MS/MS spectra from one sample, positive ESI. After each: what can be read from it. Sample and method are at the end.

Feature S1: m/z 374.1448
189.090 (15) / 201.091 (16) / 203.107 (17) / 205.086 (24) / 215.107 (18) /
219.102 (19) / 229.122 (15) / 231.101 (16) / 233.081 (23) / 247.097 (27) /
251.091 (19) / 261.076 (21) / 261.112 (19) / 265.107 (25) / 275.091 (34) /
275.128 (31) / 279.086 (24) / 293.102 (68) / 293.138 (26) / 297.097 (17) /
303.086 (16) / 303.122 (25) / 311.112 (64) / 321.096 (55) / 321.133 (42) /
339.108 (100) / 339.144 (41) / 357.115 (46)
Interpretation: Ion C16H24NO9+, likely [M+NH4]+ of C16H20O9; structure open. Confidence 0.99. Eluted at 3.6 min.
Annotated peaks: 189.090 C12H13O2+; 201.091 C13H13O2+; 203.107 C13H15O2+; 205.086 C12H13O3+; 215.107 C14H15O2+; 219.102 C13H15O3+; 229.122 C15H17O2+; 231.101 C14H15O3+; 233.081 C13H13O4+; 247.097 C14H15O4+; 251.091 C13H15O5+; 261.076 C14H13O5+; 261.112 C15H17O4+; 265.107 C14H17O5+; 275.091 C15H15O5+ (loss of CH9NO4); 279.086 C14H15O6+ (loss of C2H9NO3); 293.102 C15H17O6+ (loss of CH7NO3); 297.097 C14H17O7+ (loss of C2H7NO2); 303.086 C16H15O6+ (loss of H9NO3); 311.112 C15H19O7+ (loss of CH5NO2); 321.096 C16H17O7+ (loss of 2 H2O + NH3); 339.108 C16H19O8+ (loss of H2O + NH3)

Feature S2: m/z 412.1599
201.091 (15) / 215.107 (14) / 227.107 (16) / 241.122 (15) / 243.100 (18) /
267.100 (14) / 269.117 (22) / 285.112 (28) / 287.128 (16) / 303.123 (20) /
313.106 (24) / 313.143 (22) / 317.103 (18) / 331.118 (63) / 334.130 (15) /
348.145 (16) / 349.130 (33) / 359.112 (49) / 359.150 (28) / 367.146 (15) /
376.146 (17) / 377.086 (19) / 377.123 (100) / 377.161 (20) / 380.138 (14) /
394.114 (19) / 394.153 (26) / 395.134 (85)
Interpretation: Ion C19H26NO9+, likely [M+NH4]+ of C19H22O9; structure open. Confidence 0.93. Eluted at 3.5 min.
Annotated peaks: 201.091 C13H13O2+; 215.107 C14H15O2+; 227.107 C15H15O2+; 241.122 C16H17O2+; 269.117 C17H17O3+; 285.112 C17H17O4+; 287.128 C17H19O4+; 303.123 C17H19O5+; 313.106 C18H17O5+ (loss of CH9NO4); 317.103 C17H17O6+ (loss of C2H9NO3); 331.118 C18H19O6+ (loss of CH7NO3); 334.130 C17H20NO6+ (loss of C2H6O3); 348.145 C18H22NO6+ (loss of CH2O2 + H2O); 349.130 C18H21O7+ (loss of CH5NO2); 359.112 C19H19O7+ (loss of 2 H2O + NH3); 377.123 C19H21O8+ (loss of H2O + NH3); 395.134 C19H23O9+ (loss of NH3)

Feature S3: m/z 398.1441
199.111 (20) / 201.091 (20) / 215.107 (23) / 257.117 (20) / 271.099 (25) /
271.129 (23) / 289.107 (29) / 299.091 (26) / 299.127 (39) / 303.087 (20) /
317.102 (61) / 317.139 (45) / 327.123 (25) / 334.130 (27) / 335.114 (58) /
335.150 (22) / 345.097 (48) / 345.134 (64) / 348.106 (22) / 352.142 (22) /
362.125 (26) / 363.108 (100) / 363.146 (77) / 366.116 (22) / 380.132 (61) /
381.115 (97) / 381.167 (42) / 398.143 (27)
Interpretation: Composition C18H24NO9+; not identified further. Confidence 0.95. Eluted at 3.5 min.
Annotated peaks: 199.111 C14H15O+; 201.091 C13H13O2+; 215.107 C14H15O2+; 257.117 C16H17O3+; 289.107 C16H17O5+; 299.091 C17H15O5+ (loss of CH9NO4); 303.087 C16H15O6+ (loss of C2H9NO3); 317.102 C17H17O6+ (loss of CH7NO3); 334.130 C17H20NO6+ (loss of CH2O2 + H2O); 335.114 C17H19O7+ (loss of CH5NO2); 345.097 C18H17O7+ (loss of 2 H2O + NH3); 362.125 C18H20NO7+ (loss of 2 H2O); 363.108 C18H19O8+ (loss of H2O + NH3); 398.143 C18H24NO9+ (precursor)

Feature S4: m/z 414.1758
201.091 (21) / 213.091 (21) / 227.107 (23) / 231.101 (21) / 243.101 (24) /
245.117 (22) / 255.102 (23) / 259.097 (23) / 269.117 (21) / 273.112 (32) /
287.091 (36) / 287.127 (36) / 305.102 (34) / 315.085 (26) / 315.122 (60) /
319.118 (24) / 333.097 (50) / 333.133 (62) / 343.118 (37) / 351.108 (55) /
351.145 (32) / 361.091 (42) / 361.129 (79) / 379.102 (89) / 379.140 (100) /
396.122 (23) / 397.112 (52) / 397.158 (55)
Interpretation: Ion C19H28NO9+, likely [M+NH4]+ of C19H24O9; structure open. Confidence 0.98. Eluted at 3.5 min.
Annotated peaks: 201.091 C13H13O2+; 213.091 C14H13O2+; 227.107 C15H15O2+; 231.101 C14H15O3+; 245.117 C15H17O3+; 255.102 C16H15O3+; 269.117 C17H17O3+; 273.112 C16H17O4+; 287.091 C16H15O5+; 287.127 C17H19O4+; 305.102 C16H17O6+; 315.085 C17H15O6+ (loss of C2H13NO3); 315.122 C18H19O5+ (loss of CH9NO4); 319.118 C17H19O6+ (loss of C2H9NO3); 333.097 C17H17O7+ (loss of C2H11NO2); 333.133 C18H21O6+ (loss of CH7NO3); 343.118 C19H19O6+ (loss of H9NO3); 351.108 C17H19O8+ (loss of C2H9NO); 351.145 C18H23O7+ (loss of CH5NO2); 361.129 C19H21O7+ (loss of 2 H2O + NH3); 379.140 C19H23O8+ (loss of H2O + NH3)

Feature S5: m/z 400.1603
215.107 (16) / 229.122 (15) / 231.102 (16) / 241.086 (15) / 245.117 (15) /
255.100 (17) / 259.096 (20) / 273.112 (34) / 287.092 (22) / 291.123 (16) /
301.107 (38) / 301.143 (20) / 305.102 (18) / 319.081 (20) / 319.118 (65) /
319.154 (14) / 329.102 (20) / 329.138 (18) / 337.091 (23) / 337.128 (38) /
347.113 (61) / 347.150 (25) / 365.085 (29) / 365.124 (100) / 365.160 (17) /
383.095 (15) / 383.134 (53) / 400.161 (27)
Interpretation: Ion C18H26NO9+, likely [M+NH4]+ of C18H22O9; structure open. Confidence 0.96. Eluted at 3.4 min.
Annotated peaks: 215.107 C14H15O2+; 229.122 C15H17O2+; 231.102 C14H15O3+; 241.086 C15H13O3+; 245.117 C15H17O3+; 259.096 C15H15O4+; 273.112 C16H17O4+; 287.092 C16H15O5+; 291.123 C16H19O5+; 301.107 C17H17O5+ (loss of CH9NO4); 305.102 C16H17O6+ (loss of C2H9NO3); 319.081 C16H15O7+ (loss of C2H11NO2); 319.118 C17H19O6+ (loss of CH7NO3); 329.102 C18H17O6+ (loss of H9NO3); 337.091 C16H17O8+ (loss of C2H9NO); 337.128 C17H21O7+ (loss of CH5NO2); 347.113 C18H19O7+ (loss of 2 H2O + NH3); 365.124 C18H21O8+ (loss of H2O + NH3); 383.134 C18H23O9+ (loss of NH3); 400.161 C18H26NO9+ (precursor)

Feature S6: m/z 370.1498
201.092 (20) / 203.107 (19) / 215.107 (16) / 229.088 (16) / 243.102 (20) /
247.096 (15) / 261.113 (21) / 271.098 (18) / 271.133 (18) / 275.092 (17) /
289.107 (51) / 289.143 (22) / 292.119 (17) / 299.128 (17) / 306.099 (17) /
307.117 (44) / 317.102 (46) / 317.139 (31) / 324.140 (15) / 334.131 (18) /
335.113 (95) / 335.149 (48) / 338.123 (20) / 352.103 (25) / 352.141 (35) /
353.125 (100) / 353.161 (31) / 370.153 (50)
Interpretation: Composition C17H24NO8+; not identified further. Confidence 0.99. Eluted at 3.4 min.
Annotated peaks: 201.092 C13H13O2+; 203.107 C13H15O2+; 215.107 C14H15O2+; 243.102 C15H15O3+; 247.096 C14H15O4+; 261.113 C15H17O4+; 271.098 C16H15O4+ (loss of CH9NO4); 275.092 C15H15O5+ (loss of C2H9NO3); 289.107 C16H17O5+ (loss of CH7NO3); 292.119 C15H18NO5+ (loss of C2H6O3); 306.099 C15H16NO6+ (loss of C2H8O2); 307.117 C16H19O6+ (loss of CH5NO2); 317.102 C17H17O6+ (loss of 2 H2O + NH3); 335.113 C17H19O7+ (loss of H2O + NH3); 338.123 C16H20NO7+ (loss of CH4O); 352.141 C17H22NO7+ (loss of H2O); 353.125 C17H21O8+ (loss of NH3); 370.153 C17H24NO8+ (precursor)

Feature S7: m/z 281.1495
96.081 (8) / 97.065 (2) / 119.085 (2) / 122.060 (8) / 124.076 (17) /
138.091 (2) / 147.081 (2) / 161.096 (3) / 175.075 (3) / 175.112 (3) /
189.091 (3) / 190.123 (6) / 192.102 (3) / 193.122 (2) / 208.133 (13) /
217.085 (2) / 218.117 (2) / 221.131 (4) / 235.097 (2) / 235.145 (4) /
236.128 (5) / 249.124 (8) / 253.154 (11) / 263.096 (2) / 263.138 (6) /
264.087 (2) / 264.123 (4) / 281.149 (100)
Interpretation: Composition C14H21N2O4+; not identified further. Confidence 0.91. Eluted at 3.7 min.
Annotated peaks: 96.081 C6H10N+; 97.065 C6H9O+; 119.085 C9H11+; 122.060 C7H8NO+; 124.076 C7H10NO+; 138.091 C8H12NO+; 147.081 C10H11O+; 161.096 C11H13O+; 175.075 C11H11O2+; 175.112 C12H15O+; 189.091 C12H13O2+ (loss of C2H8N2O2); 190.123 C12H16NO+ (loss of C2H5NO3); 192.102 C11H14NO2+ (loss of C3H7NO2); 193.122 C12H17O2+ (loss of C2H4N2O2); 208.133 C12H18NO2+ (loss of C2H3NO2); 218.117 C13H16NO2+ (loss of CH5NO2); 235.097 C13H15O4+ (loss of CH6N2); 235.145 C13H19N2O2+ (loss of CH2O2); 236.128 C13H18NO3+ (loss of CH3NO); 249.124 C13H17N2O3+ (loss of CH4O); 253.154 C13H21N2O3+ (loss of CO); 263.138 C14H19N2O3+ (loss of H2O); 264.123 C14H18NO4+ (loss of NH3); 281.149 C14H21N2O4+ (precursor)

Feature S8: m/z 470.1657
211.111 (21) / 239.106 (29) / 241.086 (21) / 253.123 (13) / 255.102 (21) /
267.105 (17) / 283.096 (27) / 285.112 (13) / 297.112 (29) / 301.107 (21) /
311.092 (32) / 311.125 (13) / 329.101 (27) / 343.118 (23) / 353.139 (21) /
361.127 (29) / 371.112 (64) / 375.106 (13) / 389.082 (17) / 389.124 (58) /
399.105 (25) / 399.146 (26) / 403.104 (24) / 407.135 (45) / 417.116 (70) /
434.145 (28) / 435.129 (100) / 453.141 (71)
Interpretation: Best ion formula, uncertain: C21H28NO11+. Confidence 0.81. Eluted at 3.4 min.
Annotated peaks: 211.111 C15H15O+; 239.106 C16H15O2+; 241.086 C15H13O3+; 253.123 C17H17O2+; 255.102 C16H15O3+; 285.112 C17H17O4+; 297.112 C18H17O4+; 301.107 C17H17O5+; 311.092 C18H15O5+; 329.101 C18H17O6+; 343.118 C19H19O6+; 361.127 C19H21O7+; 371.112 C20H19O7+ (loss of CH9NO4); 375.106 C19H19O8+ (loss of C2H9NO3); 389.124 C20H21O8+ (loss of CH7NO3); 403.104 C20H19O9+ (loss of CH9NO2); 407.135 C20H23O9+ (loss of CH5NO2); 417.116 C21H21O9+ (loss of 2 H2O + NH3); 434.145 C21H24NO9+ (loss of 2 H2O); 435.129 C21H23O10+ (loss of H2O + NH3); 453.141 C21H25O11+ (loss of NH3)

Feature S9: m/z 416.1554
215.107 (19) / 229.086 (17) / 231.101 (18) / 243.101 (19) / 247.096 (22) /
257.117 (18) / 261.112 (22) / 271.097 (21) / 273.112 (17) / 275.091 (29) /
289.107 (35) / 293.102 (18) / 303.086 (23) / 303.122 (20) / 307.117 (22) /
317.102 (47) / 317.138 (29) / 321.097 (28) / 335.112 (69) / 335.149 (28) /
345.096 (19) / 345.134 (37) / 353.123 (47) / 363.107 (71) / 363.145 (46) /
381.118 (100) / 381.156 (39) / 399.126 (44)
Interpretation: Ion C18H26NO10+, likely [M+NH4]+ of C18H22O10; structure open. Confidence 0.99. Eluted at 3.6 min.
Annotated peaks: 215.107 C14H15O2+; 231.101 C14H15O3+; 243.101 C15H15O3+; 247.096 C14H15O4+; 257.117 C16H17O3+; 261.112 C15H17O4+; 271.097 C16H15O4+; 273.112 C16H17O4+; 275.091 C15H15O5+; 289.107 C16H17O5+; 293.102 C15H17O6+; 303.086 C16H15O6+; 303.122 C17H19O5+; 307.117 C16H19O6+; 317.102 C17H17O6+ (loss of CH9NO4); 321.097 C16H17O7+ (loss of C2H9NO3); 335.112 C17H19O7+ (loss of CH7NO3); 345.096 C18H17O7+ (loss of H9NO3); 353.123 C17H21O8+ (loss of CH5NO2); 363.107 C18H19O8+ (loss of 2 H2O + NH3); 381.118 C18H21O9+ (loss of H2O + NH3)

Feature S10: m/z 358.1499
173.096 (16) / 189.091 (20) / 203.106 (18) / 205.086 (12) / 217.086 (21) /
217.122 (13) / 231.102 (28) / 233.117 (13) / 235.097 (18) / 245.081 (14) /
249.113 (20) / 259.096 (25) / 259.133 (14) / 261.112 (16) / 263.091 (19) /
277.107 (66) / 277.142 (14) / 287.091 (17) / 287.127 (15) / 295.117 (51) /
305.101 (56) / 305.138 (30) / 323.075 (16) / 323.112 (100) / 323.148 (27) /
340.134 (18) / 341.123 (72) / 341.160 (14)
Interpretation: Ion C16H24NO8+, likely [M+NH4]+ of C16H20O8; structure open. Confidence 0.96. Eluted at 3.4 min.
Annotated peaks: 173.096 C12H13O+; 189.091 C12H13O2+; 203.106 C13H15O2+; 205.086 C12H13O3+; 217.086 C13H13O3+; 217.122 C14H17O2+; 231.102 C14H15O3+; 233.117 C14H17O3+; 235.097 C13H15O4+; 245.081 C14H13O4+; 249.113 C14H17O4+; 259.096 C15H15O4+ (loss of CH9NO4); 261.112 C15H17O4+ (loss of CH7NO4); 263.091 C14H15O5+ (loss of C2H9NO3); 277.107 C15H17O5+ (loss of CH7NO3); 287.091 C16H15O5+ (loss of H9NO3); 295.117 C15H19O6+ (loss of CH5NO2); 305.101 C16H17O6+ (loss of 2 H2O + NH3); 323.112 C16H19O7+ (loss of H2O + NH3); 341.123 C16H21O8+ (loss of NH3)

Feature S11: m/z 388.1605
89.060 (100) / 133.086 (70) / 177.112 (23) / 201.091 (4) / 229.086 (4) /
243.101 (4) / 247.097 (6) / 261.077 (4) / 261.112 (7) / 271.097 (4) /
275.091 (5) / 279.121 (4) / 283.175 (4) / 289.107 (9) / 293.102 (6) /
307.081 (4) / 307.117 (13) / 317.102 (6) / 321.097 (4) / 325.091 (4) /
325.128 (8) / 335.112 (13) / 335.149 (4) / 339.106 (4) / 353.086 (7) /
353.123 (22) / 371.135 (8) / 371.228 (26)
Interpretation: Ion C17H26NO9+, likely [M+NH4]+ of C17H22O9; structure open. Confidence 0.83. Eluted at 3.6 min.
Annotated peaks: 89.060 C4H9O2+; 133.086 C6H13O3+; 177.112 C8H17O4+; 201.091 C13H13O2+; 229.086 C14H13O3+; 247.097 C14H15O4+; 261.112 C15H17O4+; 275.091 C15H15O5+; 289.107 C16H17O5+ (loss of CH9NO4); 293.102 C15H17O6+ (loss of C2H9NO3); 307.081 C15H15O7+ (loss of C2H11NO2); 307.117 C16H19O6+ (loss of CH7NO3); 317.102 C17H17O6+ (loss of H9NO3); 325.091 C15H17O8+ (loss of C2H9NO); 325.128 C16H21O7+ (loss of CH5NO2); 335.112 C17H19O7+ (loss of 2 H2O + NH3); 353.123 C17H21O8+ (loss of H2O + NH3); 371.135 C17H23O9+ (loss of NH3)

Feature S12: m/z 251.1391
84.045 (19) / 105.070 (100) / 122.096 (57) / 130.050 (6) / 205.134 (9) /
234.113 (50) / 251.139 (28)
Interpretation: Ion C13H19N2O3+, likely [M+H]+ of C13H18N2O3; structure open. Confidence 0.99. Eluted at 3.5 min.
Annotated peaks: 84.045 C4H6NO+; 105.070 C8H9+; 122.096 C8H12N+; 130.050 C5H8NO3+; 205.134 C12H17N2O+ (loss of CH2O2); 234.113 C13H16NO3+ (loss of NH3); 251.139 C13H19N2O3+ (precursor)
Chance of each structure for C13H18N2O3 [M+H]+: 2-amino-5-oxo-5-(2-phenylethylamino)pentanoic acid, NC(CCC(=O)NCCc1ccccc1)C(=O)O (in silico), p=0.23; something else, p=0.77

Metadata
Source given for the study: environmental samples
Mass spectrometer: Q Exactive
Preparation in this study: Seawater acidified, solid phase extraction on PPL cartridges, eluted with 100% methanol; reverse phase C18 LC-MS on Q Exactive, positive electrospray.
This injection: material: dissolved organic matter from seawater (PPL extract); extract: solid phase extraction (PPL), methanol; method: C18 reverse phase, Q Exactive, positive ESI
Data set: Lab ETNP 2017 and 2018
Accession: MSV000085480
